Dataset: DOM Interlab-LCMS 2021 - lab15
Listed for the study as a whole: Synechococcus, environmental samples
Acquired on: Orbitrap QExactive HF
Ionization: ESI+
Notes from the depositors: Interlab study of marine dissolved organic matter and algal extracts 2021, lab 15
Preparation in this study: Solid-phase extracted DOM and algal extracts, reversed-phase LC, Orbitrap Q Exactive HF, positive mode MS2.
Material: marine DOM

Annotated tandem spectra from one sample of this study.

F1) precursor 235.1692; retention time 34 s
57.0665   0.014
57.0707   0.053 "C4H9+"
111.1047   0.014
119.0853   0.014 "C9H11+"
147.0806   0.019 "C10H11O+ (loss of C5H12O)"
161.0594   0.018
161.0966   0.020 "C11H13O+ (loss of C4H10O)"
161.1734   0.016
175.0382   0.015
175.0756   0.037
175.1117   0.027 "C12H15O+ (loss of C3H8O)"
179.1067   0.150 "C11H15O2+ (loss of C4H8)"
189.0909   0.023
193.1220   0.015 "C12H17O2+ (loss of C3H6)"
211.9406   0.025
216.8920   0.021
217.1221   0.020
219.0134   0.015
223.0880   0.014
223.9748   0.025
229.9026   0.019
235.1693   1.000 "precursor"
Best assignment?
Composition C15H23O2+; not identified further. Confidence 0.95.
Candidates for C15H22O2 [M+H]+, with the chance of each: Petasol, C=C(C)C1CC2(C)C(=CC1=O)CCC(O)C2C, p=0.43; something else, p=0.57

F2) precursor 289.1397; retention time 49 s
110.0605   0.009 "C6H8NO+"
134.0602   0.012 "C8H8NO+"
135.0443   0.010 "C8H7O2+"
151.0866   0.009 "C8H11N2O+"
152.0710   0.018 "C8H10NO2+"
169.0973   0.010 "C8H13N2O2+"
187.1078   0.047 "C8H15N2O3+"
193.0973   0.013 "C10H13N2O2+ (loss of C2H8O4)"
194.0814   0.013 "C10H12NO3+ (loss of C2H9NO3)"
197.0928   0.009 "C9H13N2O3+ (loss of C3H8O3)"
211.1080   0.010 "C10H15N2O3+ (loss of C2H6O3)"
212.0921   0.011 "C10H14NO4+ (loss of C2H7NO2)"
229.1185   0.045 "C10H17N2O4+ (loss of C2H4O2)"
235.1079   0.010 "C12H15N2O3+ (loss of 3 H2O)"
245.1505   0.012 "C11H21N2O4+ (loss of CO2)"
253.1182   0.017 "C12H17N2O4+ (loss of 2 H2O)"
257.0631   0.011
257.1138   0.015 "C11H17N2O5+ (loss of CH4O)"
271.1091   0.012
271.1296   0.058 "C12H19N2O5+ (loss of H2O)"
274.1158   0.016 "C11H18N2O6+•"
289.1402   1.000 "precursor"
Best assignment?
Best ion formula, uncertain: C12H21N2O6+. Confidence 0.82.

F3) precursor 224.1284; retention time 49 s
93.0705   0.022 "C7H9+"
121.0654   0.015 "C8H9O+"
136.0762   0.018 "C8H10NO+ (loss of C4H8O2)"
150.0553   0.024 "C8H8NO2+ (loss of C4H10O)"
150.0919   0.016 "C9H12NO+ (loss of C3H6O2)"
162.0916   0.011 "C10H12NO+ (loss of C2H6O2)"
164.0343   0.012
164.0709   0.069 "C9H10NO2+ (loss of C3H8O)"
164.0910   0.019
164.1077   0.014 "C10H14NO+ (loss of C2H4O2)"
165.0548   0.058 "C9H9O3+ (loss of C3H9N)"
166.0867   0.013 "C9H12NO2+ (loss of C3H6O)"
178.0864   0.036 "C10H12NO2+ (loss of C2H6O)"
180.1026   0.011 "C10H14NO2+ (loss of C2H4O)"
182.0814   0.013 "C9H12NO3+ (loss of C3H6)"
192.0661   0.018
201.0341   0.026
206.0818   0.031
206.1177   0.028 "C12H16NO2+ (loss of H2O)"
206.1545   0.012
209.0885   0.013
224.1284   1.000 "precursor"
What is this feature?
Composition C12H18NO3+; not identified further. Confidence 0.99.

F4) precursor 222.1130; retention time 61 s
88.0763   0.017 "C4H10NO+"
119.0496   0.017 "C8H7O+"
126.0553   0.020 "C6H8NO2+ (loss of C6H8O)"
132.0659   0.034 "C5H10NO3+ (loss of C7H6)"
134.0602   0.022 "C8H8NO+ (loss of C4H8O2)"
136.0621   0.017
138.0552   0.022 "C7H8NO2+ (loss of C5H8O)"
162.0551   0.027 "C9H8NO2+ (loss of C3H8O)"
162.0914   0.020 "C10H12NO+ (loss of C2H4O2)"
164.0707   0.017 "C9H10NO2+ (loss of C3H6O)"
176.0709   0.038 "C10H10NO2+ (loss of C2H6O)"
176.1069   0.016 "C11H14NO+ (loss of CH2O2)"
178.0864   0.025 "C10H12NO2+ (loss of C2H4O)"
178.1226   0.042 "C11H16NO+ (loss of CO2)"
180.0657   0.028 "C9H10NO3+ (loss of C3H6)"
190.1074   0.019
194.0812   0.020 "C10H12NO3+ (loss of C2H4)"
199.0181   0.034
204.0666   0.027
204.0868   0.016
204.1021   0.036 "C12H14NO2+ (loss of H2O)"
222.1126   1.000 "precursor"
Which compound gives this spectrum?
Likely formula C12H15NO3 ([M+H]+, ion C12H16NO3+). Confidence 0.71.

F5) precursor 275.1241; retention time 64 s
110.0606   0.008 "C6H8NO+"
152.0585   0.008
152.0707   0.008 "C8H10NO2+"
167.0817   0.029 "C8H11N2O2+"
198.0760   0.007 "C9H12NO4+ (loss of C2H7NO2)"
200.0791   0.047 "C8H12N2O4+•"
201.0880   0.010 "C8H13N2O4+ (loss of C3H6O2)"
211.0716   0.010 "C9H11N2O4+ (loss of C2H8O2)"
212.0796   0.009
213.0874   0.010 "C9H13N2O4+ (loss of C2H6O2)"
218.8981   0.014
227.1028   0.030 "C10H15N2O4+ (loss of CH4O2)"
228.0740   0.010
229.0827   0.027 "C9H13N2O5+ (loss of C2H6O)"
231.1135   0.009
239.1031   0.012 "C11H15N2O4+ (loss of 2 H2O)"
257.1144   0.010 "C11H17N2O5+ (loss of H2O)"
257.1287   0.007
257.1503   0.007
258.1123   0.033
260.1005   0.135 "C10H16N2O6+•"
275.1243   1.000 "precursor"
Which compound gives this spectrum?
Likely formula C11H18N2O6 ([M+H]+, ion C11H19N2O6+). Confidence 0.95.

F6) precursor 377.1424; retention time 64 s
169.0477   0.009 "C6H10NaO4+"
187.0577   0.009 "C6H12NaO5+"
194.0812   0.007
199.0578   0.007 "C7H12NaO5+"
201.0735   0.136 "C7H14NaO5+"
217.0683   0.019 "C7H14NaO6+"
231.0850   0.013 "C8H16NaO6+"
245.1132   0.005
285.1086   0.009
297.0864   0.018
303.3458   0.007
333.1280   0.016
345.0804   0.018
345.1154   0.120 "C13H22NaO9+ (loss of CH4O)"
359.0906   0.012
359.1273   0.008
377.1417   1.000 "precursor"
What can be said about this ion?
Likely formula C14H26O10 ([M+Na]+, ion C14H26NaO10+). Class: Organooxygen compounds. Confidence 0.95.

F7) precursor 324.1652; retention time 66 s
70.0659   0.067 "C4H8N+"
74.0608   0.214 "C3H8NO+"
87.0449   0.102 "C4H7O2+"
88.0764   0.086 "C4H10NO+"
98.0606   0.093 "C5H8NO+"
116.0711   0.134 "C5H10NO2+"
130.0866   0.344 "C6H12NO2+"
131.0706   0.072 "C6H11O3+"
144.1019   0.087 "C7H14NO2+"
146.0815   0.167 "C6H12NO3+"
160.0972   0.122 "C7H14NO3+"
206.0818   0.069 "C11H12NO3+"
220.1009   0.130
224.0920   0.075 "C11H14NO4+"
274.1295   0.281 "C12H20NO6+ (loss of CH6O2)"
288.1435   0.084
292.1395   0.381 "C12H22NO7+ (loss of CH4O)"
301.0589   0.094
303.3293   0.087
306.0974   0.162
306.1553   0.626 "C13H24NO7+ (loss of H2O)"
324.1627   1.000 "precursor"
Annotation?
Best ion formula, uncertain: C13H26NO8+. Confidence 0.81.

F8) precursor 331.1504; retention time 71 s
152.0706   0.006
196.0608   0.005
196.0844   0.007
209.0923   0.018 "C10H13N2O3+"
213.1236   0.008
223.1081   0.007
225.0872   0.010 "C10H13N2O4+"
235.1079   0.008
256.1054   0.118 "C11H16N2O5+•"
257.1133   0.088 "C11H17N2O5+ (loss of C3H6O2)"
271.1284   0.009
272.1367   0.027 "C12H20N2O5+•"
280.1057   0.008
284.1009   0.017
285.1082   0.058 "C12H17N2O6+ (loss of C2H6O)"
286.1159   0.006
295.1293   0.018 "C14H19N2O5+ (loss of 2 H2O)"
299.1247   0.006
313.1381   0.012
316.1267   0.206 "C13H20N2O7+•"
331.1502   1.000 "precursor"
Which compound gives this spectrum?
Likely formula C14H22N2O7 ([M+H]+, ion C14H23N2O7+). Class: Carboxylic acids and derivatives. Confidence 0.99.

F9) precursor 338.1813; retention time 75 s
58.0659   0.104 "C3H8N+"
70.0659   0.029 "C4H8N+"
74.0609   0.028 "C3H8NO+"
85.0292   0.029 "C4H5O2+"
88.0763   0.074 "C4H10NO+"
98.0607   0.024 "C5H8NO+"
99.0448   0.016 "C5H7O2+"
112.0762   0.032 "C6H10NO+"
118.0866   0.068 "C5H12NO2+"
130.0865   0.034 "C6H12NO2+"
131.0707   0.048 "C6H11O3+"
144.1021   0.169 "C7H14NO2+"
160.0970   0.211 "C7H14NO3+"
162.1123   0.017 "C7H16NO3+"
183.0657   0.029 "C9H11O4+"
270.1346   0.024 "C13H20NO5+ (loss of CH8O3)"
288.1440   0.054 "C13H22NO6+ (loss of CH6O2)"
302.1595   0.048
303.3404   0.033
306.1548   0.134 "C13H24NO7+ (loss of CH4O)"
320.1704   0.303 "C14H26NO7+ (loss of H2O)"
338.1810   1.000 "precursor"
Which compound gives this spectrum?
Likely formula C14H27NO8 ([M+H]+, ion C14H28NO8+). Confidence 0.93.

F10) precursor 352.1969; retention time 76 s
74.0607   0.037 "C3H8NO+"
88.0764   0.123 "C4H10NO+"
98.0605   0.036 "C5H8NO+"
112.0761   0.071 "C6H10NO+"
115.0394   0.042 "C5H7O3+"
116.0710   0.045 "C5H10NO2+"
118.0865   0.070 "C5H12NO2+"
129.0548   0.037 "C6H9O3+"
132.1021   0.234 "C6H14NO2+"
136.0757   0.051 "C8H10NO+"
142.0866   0.034 "C7H12NO2+"
156.1020   0.041 "C8H14NO2+"
174.1126   0.762 "C8H16NO3+"
188.1282   0.081 "C9H18NO3+"
303.3316   0.084
306.0958   0.037
320.1705   0.168 "C14H26NO7+ (loss of CH4O)"
334.0916   0.070
334.1447   0.035
334.1662   0.038
334.1860   0.052 "C15H28NO7+ (loss of H2O)"
352.1963   1.000 "precursor"
What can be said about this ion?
Best ion formula, uncertain: C15H30NO8+. Confidence 0.79.

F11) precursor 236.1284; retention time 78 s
126.0554   0.007 "C6H8NO2+"
162.0915   0.017 "C10H12NO+ (loss of C3H6O2)"
176.0706   0.013 "C10H10NO2+ (loss of C3H8O)"
176.1070   0.012 "C11H14NO+ (loss of C2H4O2)"
190.0863   0.014 "C11H12NO2+ (loss of C2H6O)"
190.1229   0.008 "C12H16NO+ (loss of CH2O2)"
192.1023   0.013 "C11H14NO2+ (loss of C2H4O)"
194.0815   0.006 "C10H12NO3+ (loss of C3H6)"
208.0972   0.008 "C11H14NO3+ (loss of C2H4)"
213.0345   0.007
218.0818   0.019
218.1177   0.031 "C13H16NO2+ (loss of H2O)"
218.1544   0.010
236.1283   1.000 "precursor"
What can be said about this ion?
Composition C13H18NO3+; not identified further. Confidence 1.00.

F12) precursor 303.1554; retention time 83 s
68.0503   0.012 "C4H6N+"
85.0291   0.010 "C4H5O2+"
86.0608   0.010 "C4H8NO+"
110.0606   0.020 "C6H8NO+"
112.0764   0.012 "C6H10NO+"
124.0761   0.009 "C7H10NO+"
128.0709   0.009 "C6H10NO2+"
152.0709   0.015 "C8H10NO2+"
187.1078   0.009 "C8H15N2O3+"
193.0974   0.010 "C10H13N2O2+"
194.0818   0.013 "C10H12NO3+"
211.1088   0.010 "C10H15N2O3+ (loss of C3H8O3)"
212.0921   0.009 "C10H14NO4+ (loss of C3H9NO2)"
229.0866   0.009
243.1345   0.055 "C11H19N2O4+ (loss of C2H4O2)"
253.1184   0.012 "C12H17N2O4+ (loss of CH6O2)"
257.0809   0.011
271.1290   0.019 "C12H19N2O5+ (loss of CH4O)"
285.0880   0.014
285.1241   0.017
285.1454   0.041 "C13H21N2O5+ (loss of H2O)"
303.1556   1.000 "precursor"
Annotation?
Best ion formula, uncertain: C13H23N2O6+. Confidence 0.72.
